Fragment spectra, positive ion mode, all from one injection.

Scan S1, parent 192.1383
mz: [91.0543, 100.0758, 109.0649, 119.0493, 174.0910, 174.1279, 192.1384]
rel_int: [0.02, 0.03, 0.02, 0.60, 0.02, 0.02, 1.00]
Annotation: The ion is C12H18NO+. Likely class: Benzene and substituted derivatives. (p = 1.00). Retention time: 2.1 min.
Fragment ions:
  m/z 192.1384 C12H18NO+ precursor
  m/z 119.0493 C8H7O+
  m/z 100.0758 C5H10NO+

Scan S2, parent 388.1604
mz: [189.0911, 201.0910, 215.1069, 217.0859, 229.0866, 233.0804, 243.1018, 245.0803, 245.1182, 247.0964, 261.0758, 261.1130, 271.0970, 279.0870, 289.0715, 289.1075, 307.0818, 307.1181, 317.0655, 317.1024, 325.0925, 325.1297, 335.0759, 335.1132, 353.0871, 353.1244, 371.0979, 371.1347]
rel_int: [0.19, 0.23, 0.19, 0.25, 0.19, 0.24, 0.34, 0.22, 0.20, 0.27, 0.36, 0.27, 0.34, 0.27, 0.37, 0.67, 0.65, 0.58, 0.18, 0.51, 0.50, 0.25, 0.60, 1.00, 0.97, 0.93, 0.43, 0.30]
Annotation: C17H26NO9+; most likely C17H22O9 as [M+NH4]+. No structure assigned. (p = 0.99). Retention time: 2.2 min.
Fragment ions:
  m/z 371.1347 C17H23O9+
  m/z 353.1244 C17H21O8+
  m/z 335.1132 C17H19O7+
  m/z 325.0925 C15H17O8+
  m/z 317.1024 C17H17O6+
  m/z 307.1181 C16H19O6+
  m/z 307.0818 C15H15O7+
  m/z 289.1075 C16H17O5+
  m/z 289.0715 C15H13O6+
  m/z 279.0870 C14H15O6+
  m/z 271.0970 C16H15O4+
  m/z 261.1130 C15H17O4+
  m/z 261.0758 C14H13O5+
  m/z 247.0964 C14H15O4+
  m/z 245.1182 C15H17O3+
  m/z 245.0803 C14H13O4+
  m/z 243.1018 C15H15O3+
  m/z 229.0866 C14H13O3+
  m/z 215.1069 C14H15O2+
  m/z 201.0910 C13H13O2+
  m/z 189.0911 C12H13O2+

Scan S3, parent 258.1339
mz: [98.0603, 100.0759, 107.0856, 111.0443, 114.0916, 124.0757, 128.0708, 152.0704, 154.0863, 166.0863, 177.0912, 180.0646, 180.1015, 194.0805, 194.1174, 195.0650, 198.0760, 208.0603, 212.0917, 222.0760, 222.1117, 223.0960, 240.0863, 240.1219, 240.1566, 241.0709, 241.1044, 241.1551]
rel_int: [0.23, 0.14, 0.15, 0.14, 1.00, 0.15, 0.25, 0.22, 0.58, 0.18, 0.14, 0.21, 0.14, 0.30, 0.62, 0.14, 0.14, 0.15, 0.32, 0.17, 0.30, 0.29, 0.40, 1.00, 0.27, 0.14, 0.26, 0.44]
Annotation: The ion is C12H20NO5+. (p = 0.99). Retention time: 2.1 min.
Fragment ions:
  m/z 223.0960 C12H15O4+
  m/z 222.1117 C12H16NO3+
  m/z 212.0917 C10H14NO4+
  m/z 198.0760 C9H12NO4+
  m/z 195.0650 C10H11O4+
  m/z 194.1174 C11H16NO2+
  m/z 194.0805 C10H12NO3+
  m/z 180.1015 C10H14NO2+
  m/z 177.0912 C11H13O2+
  m/z 166.0863 C9H12NO2+
  m/z 154.0863 C8H12NO2+
  m/z 152.0704 C8H10NO2+
  m/z 128.0708 C6H10NO2+
  m/z 124.0757 C7H10NO+
  m/z 114.0916 C6H12NO+
  m/z 111.0443 C6H7O2+
  m/z 107.0856 C8H11+
  m/z 100.0759 C5H10NO+
  m/z 98.0603 C5H8NO+

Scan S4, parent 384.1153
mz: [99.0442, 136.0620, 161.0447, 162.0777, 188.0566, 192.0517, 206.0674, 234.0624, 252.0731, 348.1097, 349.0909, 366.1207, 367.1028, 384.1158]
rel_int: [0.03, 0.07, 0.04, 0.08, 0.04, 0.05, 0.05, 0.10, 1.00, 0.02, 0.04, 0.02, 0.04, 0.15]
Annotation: [M+H]+ of S-N6-succinyladenosine (C14H17N5O8); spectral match. O=C(O)CC(Nc1ncnc2c1ncn2C1OC(CO)C(O)C1O)C(=O)O Regioisomers cannot be ruled out by MS2. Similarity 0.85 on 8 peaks. Retention time: 2.0 min.
Fragment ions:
  m/z 384.1158 C14H18N5O8+ precursor
  m/z 252.0731 C9H10N5O4+ (piece *n1cnc2c(NC(CC(=O)O)C(=O)O)ncnc21)
  m/z 234.0624 C9H8N5O3+
  m/z 206.0674 C8H8N5O2+
  m/z 192.0517 C7H6N5O2+
  m/z 188.0566 C8H6N5O+
  m/z 162.0777 C7H8N5+
  m/z 136.0620 C5H6N5+ protonated adenine

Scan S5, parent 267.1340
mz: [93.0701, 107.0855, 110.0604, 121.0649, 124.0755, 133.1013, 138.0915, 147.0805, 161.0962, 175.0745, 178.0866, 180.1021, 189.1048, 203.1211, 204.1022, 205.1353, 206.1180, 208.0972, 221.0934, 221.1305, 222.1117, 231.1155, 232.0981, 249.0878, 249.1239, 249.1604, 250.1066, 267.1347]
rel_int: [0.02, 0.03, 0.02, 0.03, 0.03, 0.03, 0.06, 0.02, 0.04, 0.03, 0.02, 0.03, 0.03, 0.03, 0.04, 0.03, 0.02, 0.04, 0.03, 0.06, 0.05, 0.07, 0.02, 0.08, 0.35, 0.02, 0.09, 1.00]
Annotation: The ion is C13H19N2O4+. (p = 0.95). Retention time: 2.1 min.
Fragment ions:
  m/z 267.1347 C13H19N2O4+ precursor
  m/z 249.1239 C13H17N2O3+
  m/z 222.1117 C12H16NO3+
  m/z 208.0972 C11H14NO3+
  m/z 206.1180 C12H16NO2+
  m/z 204.1022 C12H14NO2+
  m/z 180.1021 C10H14NO2+
  m/z 178.0866 C10H12NO2+
  m/z 161.0962 C11H13O+
  m/z 147.0805 C10H11O+
  m/z 138.0915 C8H12NO+
  m/z 133.1013 C10H13+
  m/z 124.0755 C7H10NO+
  m/z 121.0649 C8H9O+
  m/z 110.0604 C6H8NO+
  m/z 107.0855 C8H11+
  m/z 93.0701 C7H9+

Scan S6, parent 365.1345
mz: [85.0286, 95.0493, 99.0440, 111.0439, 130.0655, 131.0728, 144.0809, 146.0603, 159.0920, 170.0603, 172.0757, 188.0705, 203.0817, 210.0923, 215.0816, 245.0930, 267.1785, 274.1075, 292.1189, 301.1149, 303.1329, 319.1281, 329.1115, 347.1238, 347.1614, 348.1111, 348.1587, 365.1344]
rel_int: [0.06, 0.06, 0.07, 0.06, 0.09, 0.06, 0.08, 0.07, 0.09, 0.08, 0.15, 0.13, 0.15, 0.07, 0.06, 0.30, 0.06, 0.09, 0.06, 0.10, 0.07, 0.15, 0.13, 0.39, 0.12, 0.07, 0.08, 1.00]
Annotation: C17H21N2O7+; most likely C17H20N2O7 as [M+H]+. No structure assigned. (p = 0.89). Retention time: 2.1 min.
Fragment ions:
  m/z 365.1344 C17H21N2O7+ precursor
  m/z 347.1238 C17H19N2O6+
  m/z 319.1281 C16H19N2O5+
  m/z 301.1149 C13H19NO7+•
  m/z 292.1189 C15H18NO5+
  m/z 274.1075 C15H16NO4+
  m/z 245.0930 C13H13N2O3+
  m/z 215.0816 C12H11N2O2+
  m/z 210.0923 C14H12NO+
  m/z 203.0817 C11H11N2O2+
  m/z 188.0705 C11H10NO2+
  m/z 172.0757 C11H10NO+
  m/z 170.0603 C11H8NO+
  m/z 159.0920 C10H11N2+
  m/z 146.0603 C9H8NO+
  m/z 144.0809 C10H10N+
  m/z 131.0728 C9H9N+•
  m/z 130.0655 C9H8N+
  m/z 111.0439 C6H7O2+
  m/z 99.0440 C5H7O2+
  m/z 95.0493 C6H7O+
  m/z 85.0286 C4H5O2+

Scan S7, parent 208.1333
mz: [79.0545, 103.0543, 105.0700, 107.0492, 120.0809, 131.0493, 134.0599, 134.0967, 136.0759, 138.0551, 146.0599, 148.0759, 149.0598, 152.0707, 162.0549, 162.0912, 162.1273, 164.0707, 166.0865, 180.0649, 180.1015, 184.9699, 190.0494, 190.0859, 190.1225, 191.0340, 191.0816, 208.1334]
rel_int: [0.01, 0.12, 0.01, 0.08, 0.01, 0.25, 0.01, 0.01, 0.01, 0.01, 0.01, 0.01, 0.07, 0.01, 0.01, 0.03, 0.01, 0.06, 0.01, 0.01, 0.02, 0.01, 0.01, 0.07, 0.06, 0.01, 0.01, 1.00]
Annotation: The ion is C12H18NO2+. (p = 1.00). Retention time: 2.1 min.
Fragment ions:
  m/z 208.1334 C12H18NO2+ precursor
  m/z 190.1225 C12H16NO+
  m/z 180.1015 C10H14NO2+
  m/z 164.0707 C9H10NO2+
  m/z 162.0912 C10H12NO+
  m/z 149.0598 C9H9O2+
  m/z 131.0493 C9H7O+
  m/z 107.0492 C7H7O+
  m/z 103.0543 C8H7+
  m/z 79.0545 C6H7+

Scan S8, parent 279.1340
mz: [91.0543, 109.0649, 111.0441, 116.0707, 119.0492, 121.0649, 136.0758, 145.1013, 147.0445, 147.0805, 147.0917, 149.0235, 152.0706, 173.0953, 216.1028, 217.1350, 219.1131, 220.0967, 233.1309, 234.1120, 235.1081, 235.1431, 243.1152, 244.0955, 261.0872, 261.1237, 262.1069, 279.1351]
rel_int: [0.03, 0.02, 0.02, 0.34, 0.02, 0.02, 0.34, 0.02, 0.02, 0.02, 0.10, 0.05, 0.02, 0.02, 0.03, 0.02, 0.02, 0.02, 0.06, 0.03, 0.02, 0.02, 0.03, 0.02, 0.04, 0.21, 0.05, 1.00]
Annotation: The ion is C14H19N2O4+. (p = 1.00). Retention time: 2.1 min.
Fragment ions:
  m/z 279.1351 C14H19N2O4+ precursor
  m/z 262.1069 C14H16NO4+
  m/z 261.1237 C14H17N2O3+
  m/z 235.1081 C12H15N2O3+
  m/z 234.1120 C13H16NO3+
  m/z 220.0967 C12H14NO3+
  m/z 219.1131 C12H15N2O2+
  m/z 216.1028 C13H14NO2+
  m/z 173.0953 C12H13O+
  m/z 152.0706 C8H10NO2+
  m/z 149.0235 C8H5O3+
  m/z 147.0917 C9H11N2+
  m/z 147.0805 C10H11O+
  m/z 147.0445 C9H7O2+
  m/z 145.1013 C11H13+
  m/z 136.0758 C8H10NO+
  m/z 121.0649 C8H9O+
  m/z 119.0492 C8H7O+
  m/z 116.0707 C5H10NO2+
  m/z 111.0441 C6H7O2+
  m/z 109.0649 C7H9O+
  m/z 91.0543 C7H7+

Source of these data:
Source given for the study: environmental samples
MS platform: Q Exactive
Study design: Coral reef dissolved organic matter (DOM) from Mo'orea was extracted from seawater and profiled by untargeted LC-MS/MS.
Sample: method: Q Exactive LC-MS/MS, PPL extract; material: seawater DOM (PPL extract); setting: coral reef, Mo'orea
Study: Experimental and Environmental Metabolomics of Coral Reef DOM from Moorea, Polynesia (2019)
